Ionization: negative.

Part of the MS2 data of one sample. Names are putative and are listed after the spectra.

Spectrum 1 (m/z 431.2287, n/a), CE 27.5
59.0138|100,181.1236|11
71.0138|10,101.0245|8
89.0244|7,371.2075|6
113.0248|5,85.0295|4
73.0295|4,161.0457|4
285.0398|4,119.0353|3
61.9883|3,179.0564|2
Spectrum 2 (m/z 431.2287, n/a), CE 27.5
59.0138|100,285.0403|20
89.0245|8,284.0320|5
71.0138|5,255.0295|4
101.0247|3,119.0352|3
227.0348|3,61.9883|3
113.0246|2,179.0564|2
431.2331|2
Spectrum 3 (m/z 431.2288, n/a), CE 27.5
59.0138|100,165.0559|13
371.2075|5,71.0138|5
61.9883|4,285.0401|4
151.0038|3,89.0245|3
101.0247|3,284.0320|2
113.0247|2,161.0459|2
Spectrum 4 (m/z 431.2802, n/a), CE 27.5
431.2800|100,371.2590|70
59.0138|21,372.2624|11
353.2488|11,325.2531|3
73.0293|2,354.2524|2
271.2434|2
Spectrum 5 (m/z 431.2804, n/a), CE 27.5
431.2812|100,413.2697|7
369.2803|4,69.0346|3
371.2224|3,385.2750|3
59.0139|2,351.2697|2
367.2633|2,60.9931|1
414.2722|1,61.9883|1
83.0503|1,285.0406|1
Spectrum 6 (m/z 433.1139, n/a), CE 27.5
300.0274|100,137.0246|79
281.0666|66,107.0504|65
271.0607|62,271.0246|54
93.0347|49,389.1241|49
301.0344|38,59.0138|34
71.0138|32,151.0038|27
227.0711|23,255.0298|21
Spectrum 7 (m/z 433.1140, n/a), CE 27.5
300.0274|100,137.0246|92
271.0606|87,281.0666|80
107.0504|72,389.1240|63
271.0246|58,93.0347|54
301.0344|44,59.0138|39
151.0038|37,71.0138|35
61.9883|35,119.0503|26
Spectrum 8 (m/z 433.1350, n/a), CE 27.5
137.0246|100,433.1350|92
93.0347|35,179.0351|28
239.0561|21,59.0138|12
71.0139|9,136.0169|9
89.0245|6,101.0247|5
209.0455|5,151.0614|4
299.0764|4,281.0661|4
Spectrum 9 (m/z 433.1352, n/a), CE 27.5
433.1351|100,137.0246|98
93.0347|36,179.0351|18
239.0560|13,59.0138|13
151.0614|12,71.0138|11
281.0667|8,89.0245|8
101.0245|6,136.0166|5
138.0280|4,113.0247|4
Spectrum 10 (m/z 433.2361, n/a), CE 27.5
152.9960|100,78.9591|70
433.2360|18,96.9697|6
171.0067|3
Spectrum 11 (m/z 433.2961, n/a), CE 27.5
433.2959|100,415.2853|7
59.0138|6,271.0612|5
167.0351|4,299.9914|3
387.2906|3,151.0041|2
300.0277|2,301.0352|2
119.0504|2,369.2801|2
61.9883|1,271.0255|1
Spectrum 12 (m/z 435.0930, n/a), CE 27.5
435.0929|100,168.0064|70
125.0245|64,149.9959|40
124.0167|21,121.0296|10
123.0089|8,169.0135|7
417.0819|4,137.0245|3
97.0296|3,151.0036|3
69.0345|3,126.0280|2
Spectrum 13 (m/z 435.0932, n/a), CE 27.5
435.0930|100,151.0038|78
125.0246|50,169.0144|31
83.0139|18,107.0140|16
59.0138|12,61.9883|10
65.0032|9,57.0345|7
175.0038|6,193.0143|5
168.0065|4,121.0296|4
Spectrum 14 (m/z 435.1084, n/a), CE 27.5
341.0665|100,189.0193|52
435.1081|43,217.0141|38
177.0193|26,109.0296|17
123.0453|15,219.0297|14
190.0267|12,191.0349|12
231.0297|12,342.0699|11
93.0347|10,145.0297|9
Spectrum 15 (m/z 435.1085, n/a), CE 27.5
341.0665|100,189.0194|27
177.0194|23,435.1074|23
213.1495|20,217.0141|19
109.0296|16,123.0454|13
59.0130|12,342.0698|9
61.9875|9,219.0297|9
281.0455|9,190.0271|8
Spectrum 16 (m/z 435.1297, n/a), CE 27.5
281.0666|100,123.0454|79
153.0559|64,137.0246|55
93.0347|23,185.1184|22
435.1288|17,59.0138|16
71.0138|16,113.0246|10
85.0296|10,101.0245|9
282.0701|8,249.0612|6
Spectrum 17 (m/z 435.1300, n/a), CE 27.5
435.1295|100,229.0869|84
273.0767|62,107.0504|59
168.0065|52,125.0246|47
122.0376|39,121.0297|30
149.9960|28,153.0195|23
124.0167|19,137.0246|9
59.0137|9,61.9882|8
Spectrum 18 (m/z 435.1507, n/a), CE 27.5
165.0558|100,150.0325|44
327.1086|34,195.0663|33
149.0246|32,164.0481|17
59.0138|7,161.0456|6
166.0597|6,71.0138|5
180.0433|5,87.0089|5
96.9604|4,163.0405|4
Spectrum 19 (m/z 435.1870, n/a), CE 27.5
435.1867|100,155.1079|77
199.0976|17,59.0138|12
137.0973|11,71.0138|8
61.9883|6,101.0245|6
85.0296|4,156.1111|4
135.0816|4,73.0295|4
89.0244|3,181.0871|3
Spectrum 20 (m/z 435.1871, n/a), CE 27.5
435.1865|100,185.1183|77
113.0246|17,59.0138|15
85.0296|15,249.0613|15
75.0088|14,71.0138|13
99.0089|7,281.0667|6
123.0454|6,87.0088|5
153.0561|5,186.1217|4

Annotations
1 (431.2287): Level 3: related to the [M+HCOO]- ion of Megastigm-5-en-4-one 9-glucoside, CC1=C(CCC(C)OC2OC(CO)C(O)C(O)C2O)C(C)(C)CCC1=O, with +CH2 (+14.0157 Da). So [M+HCOO]- of C20H34O7. Probably one more CH2 (methylated form or homolog); the site is not known. Treat the relationship as a lead only.
Peak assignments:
  371.2075: C19H31O7-
  179.0564: C6H11O6-
  161.0457: C6H9O5-
  119.0353: C4H7O4-
  113.0248: C5H5O3-
  101.0245: C4H5O3-
  89.0244: C3H5O3-
  85.0295: C4H5O2-
  73.0295: C3H5O2-
  71.0138: C3H3O2-
  59.0138: C2H3O2-
2 (431.2287): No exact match. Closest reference: Megastigm-5-en-4-one 9-glucoside, CC1=C(CCC(C)OC2OC(CO)C(O)C(O)C2O)C(C)(C)CCC1=O ([M+HCOO]- 417.2130), shifted by +14.0157 (+CH2). Likely C20H34O7, observed as [M+HCOO]-. Likely change: one more CH2 (methylated form or homolog). The link is tentative.
Peak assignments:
  431.2331: C21H35O9- (precursor)
  227.0348: C13H7O4-
  179.0564: C6H11O6-
  119.0352: C4H7O4-
  113.0246: C5H5O3-
  101.0247: C4H5O3-
  89.0245: C3H5O3-
  71.0138: C3H3O2-
  59.0138: C2H3O2-
3 (431.2288): The ion is C21H35O9-.
Peak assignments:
  371.2075: C19H31O7-
  165.0559: C9H9O3-
  71.0138: C3H3O2-
  59.0138: C2H3O2-
4 (431.2802): The ion is C26H39O5-.
Peak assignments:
  431.2800: C26H39O5- (precursor)
  371.2590: C24H35O3-
  353.2488: C24H33O2-
  325.2531: C23H33O-
  59.0138: C2H3O2-
5 (431.2804): The ion is C26H39O5-. Likely class: Steroids and steroid derivatives.
Peak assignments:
  431.2812: C26H39O5- (precursor)
  413.2697: C26H37O4-
  385.2750: C25H37O3-
  371.2224: C23H31O4-
  369.2803: C25H37O2-
  367.2633: C25H35O2-
  351.2697: C25H35O-
  83.0503: C5H7O-
  69.0346: C4H5O-
  60.9931: CHO3-
  59.0139: C2H3O2-
6 (433.1139): The ion is C21H21O10-.
Peak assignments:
  389.1241: C20H21O8-
  301.0344: C15H9O7-
  300.0274: C15H8O7-•
  281.0666: C13H13O7-
  271.0607: C15H11O5-
  227.0711: C14H11O3-
  137.0246: C7H5O3-
  107.0504: C7H7O-
  93.0347: C6H5O-
  71.0138: C3H3O2-
  59.0138: C2H3O2-
7 (433.1140): The ion is C21H21O10-.
Peak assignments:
  389.1240: C20H21O8-
  301.0344: C15H9O7-
  300.0274: C15H8O7-•
  281.0666: C13H13O7-
  271.0606: C15H11O5-
  137.0246: C7H5O3-
  119.0503: C8H7O-
  107.0504: C7H7O-
  93.0347: C6H5O-
  71.0138: C3H3O2-
  59.0138: C2H3O2-
8 (433.1350): The ion is C18H25O12-.
Peak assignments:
  433.1350: C18H25O12- (precursor)
  239.0561: C11H11O6-
  209.0455: C10H9O5-
  179.0351: C9H7O4-
  151.0614: C5H11O5-
  137.0246: C7H5O3-
  101.0247: C4H5O3-
  93.0347: C6H5O-
  89.0245: C3H5O3-
  71.0139: C3H3O2-
  59.0138: C2H3O2-
9 (433.1352): The ion is C18H25O12-. Likely class: Fatty Acyls.
Peak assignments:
  433.1351: C18H25O12- (precursor)
  281.0667: C13H13O7-
  239.0560: C11H11O6-
  179.0351: C9H7O4-
  151.0614: C5H11O5-
  137.0246: C7H5O3-
  101.0245: C4H5O3-
  93.0347: C6H5O-
  89.0245: C3H5O3-
  71.0138: C3H3O2-
  59.0138: C2H3O2-
10 (433.2361): Ion C21H38O7P-, likely [M-H]- of C21H39O7P; structure open. Likely class: Glycerophospholipids.
Peak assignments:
  433.2360: C21H38O7P- (precursor)
  152.9960: C3H6O5P-
  96.9697: H2O4P-
  78.9591: O3P-
11 (433.2961): The ion is C26H41O5-.
Peak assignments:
  433.2959: C26H41O5- (precursor)
  415.2853: C26H39O4-
  387.2906: C25H39O3-
  369.2801: C25H37O2-
  167.0351: C8H7O4-
  119.0504: C8H7O-
  59.0138: C2H3O2-
12 (435.0930): Ion C20H19O11-, likely [M-H]- of C20H20O11; structure open.
Peak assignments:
  435.0929: C20H19O11- (precursor)
  417.0819: C20H17O10-
  169.0135: C7H5O5-
  168.0064: C7H4O5-•
  137.0245: C7H5O3-
  125.0245: C6H5O3-
  124.0167: C6H4O3-•
  121.0296: C7H5O2-
  97.0296: C5H5O2-
  69.0345: C4H5O-
13 (435.0932): The ion is C20H19O11-.
Peak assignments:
  435.0930: C20H19O11- (precursor)
  193.0143: C9H5O5-
  169.0144: C7H5O5-
  125.0246: C6H5O3-
  121.0296: C7H5O2-
  83.0139: C4H3O2-
  65.0032: C4HO-
  59.0138: C2H3O2-
  57.0345: C3H5O-
14 (435.1084): Ion C24H19O8-, likely [M-H]- of C24H20O8; structure open.
Chance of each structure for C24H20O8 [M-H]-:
  9% O=C1CC(c2ccc(O)cc2)c2c(O)cc3c(c2O1)CC(O)C(c1ccc(O)c(O)c1)O3 (in silico)
  8% O=C1CC(c2ccc(O)cc2)c2c(cc(O)c3c2OC(c2ccc(O)c(O)c2)C(O)C3)O1
  83% other
Peak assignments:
  435.1081: C24H19O8- (precursor)
  341.0665: C18H13O7-
  231.0297: C12H7O5-
  219.0297: C11H7O5-
  191.0349: C10H7O4-
  190.0267: C10H6O4-•
  177.0193: C9H5O4-
  145.0297: C9H5O2-
  123.0453: C7H7O2-
  109.0296: C6H5O2-
  93.0347: C6H5O-
15 (435.1085): Ion C24H19O8-, likely [M-H]- of C24H20O8; structure open. Likely class: Flavonoids.
Chance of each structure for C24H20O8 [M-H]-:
  9% O=C1CC(c2ccc(O)cc2)c2c(O)cc3c(c2O1)CC(O)C(c1ccc(O)c(O)c1)O3 (in silico)
  8% O=C1CC(c2ccc(O)cc2)c2c(cc(O)c3c2OC(c2ccc(O)c(O)c2)C(O)C3)O1
  83% other
Peak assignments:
  435.1074: C24H19O8- (precursor)
  341.0665: C18H13O7-
  281.0455: C16H9O5-
  219.0297: C11H7O5-
  177.0194: C9H5O4-
  123.0454: C7H7O2-
  109.0296: C6H5O2-
  59.0130: C2H3O2-
16 (435.1297): The ion is C21H23O10-.
Peak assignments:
  435.1288: C21H23O10- (precursor)
  281.0666: C13H13O7-
  249.0612: C9H13O8-
  185.1184: C10H17O3-
  153.0559: C8H9O3-
  137.0246: C7H5O3-
  123.0454: C7H7O2-
  113.0246: C5H5O3-
  101.0245: C4H5O3-
  93.0347: C6H5O-
  85.0296: C4H5O2-
  71.0138: C3H3O2-
  59.0138: C2H3O2-
17 (435.1300): Ion C21H23O10-, likely [M-H]- of C21H24O10; structure open.
Chance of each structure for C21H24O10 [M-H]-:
  20% O=C(O)c1c(O)cccc1CCc1ccc(O)c(OC2OC(CO)C(O)C(O)C2O)c1
  80% other
Peak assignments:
  435.1295: C21H23O10- (precursor)
  273.0767: C15H13O5-
  229.0869: C14H13O3-
  168.0065: C7H4O5-•
  153.0195: C7H5O4-
  137.0246: C7H5O3-
  125.0246: C6H5O3-
  124.0167: C6H4O3-•
  122.0376: C7H6O2-•
  121.0297: C7H5O2-
  107.0504: C7H7O-
  59.0137: C2H3O2-
18 (435.1507): The ion is C18H27O12-.
Peak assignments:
  327.1086: C15H19O8-
  195.0663: C10H11O4-
  165.0558: C9H9O3-
  164.0481: C9H8O3-•
  161.0456: C6H9O5-
  150.0325: C8H6O3-•
  149.0246: C8H5O3-
  87.0089: C3H3O3-
  71.0138: C3H3O2-
  59.0138: C2H3O2-
19 (435.1870): The ion is C19H31O11-.
Peak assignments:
  435.1867: C19H31O11- (precursor)
  199.0976: C10H15O4-
  181.0871: C10H13O3-
  155.1079: C9H15O2-
  137.0973: C9H13O-
  135.0816: C9H11O-
  101.0245: C4H5O3-
  89.0244: C3H5O3-
  85.0296: C4H5O2-
  73.0295: C3H5O2-
  71.0138: C3H3O2-
  59.0138: C2H3O2-
20 (435.1871): The ion is C19H31O11-.
Peak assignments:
  435.1865: C19H31O11- (precursor)
  249.0613: C9H13O8-
  185.1183: C10H17O3-
  153.0561: C8H9O3-
  123.0454: C7H7O2-
  113.0246: C5H5O3-
  99.0089: C4H3O3-
  87.0088: C3H3O3-
  85.0296: C4H5O2-
  75.0088: C2H3O3-
  71.0138: C3H3O2-
  59.0138: C2H3O2-
